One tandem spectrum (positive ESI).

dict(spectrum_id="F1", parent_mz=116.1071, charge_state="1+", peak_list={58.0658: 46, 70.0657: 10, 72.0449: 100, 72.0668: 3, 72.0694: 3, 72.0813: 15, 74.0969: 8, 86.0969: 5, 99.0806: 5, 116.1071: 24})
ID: Composition C6H14NO+; not identified further. Confidence 0.99. It comes off at 7.3 min. CE 30.
Assigned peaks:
- 58.0658 C3H8N+ loss of C3H6O
- 70.0657 C4H8N+ loss of C2H6O
- 72.0449 C3H6NO+ loss of C3H8
- 72.0813 C4H10N+ loss of C2H4O
- 74.0969 C4H12N+ loss of C2H2O
- 86.0969 C5H12N+ loss of CH2O
- 99.0806 C6H11O+ loss of NH3
- 116.1071 C6H14NO+ precursor

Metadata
Source: Mus musculus
Instrument: Thermo Q Exactive HF-X Orbitrap
Study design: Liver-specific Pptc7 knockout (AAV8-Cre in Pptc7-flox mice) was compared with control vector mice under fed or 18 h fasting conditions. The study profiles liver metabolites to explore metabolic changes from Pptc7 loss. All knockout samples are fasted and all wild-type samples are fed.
Treatment: fed (control)
Genotype: wild type
Material: Liver
Method: HILIC positive mode
Extract: acetonitrile/methanol/water 4/4/2
Study: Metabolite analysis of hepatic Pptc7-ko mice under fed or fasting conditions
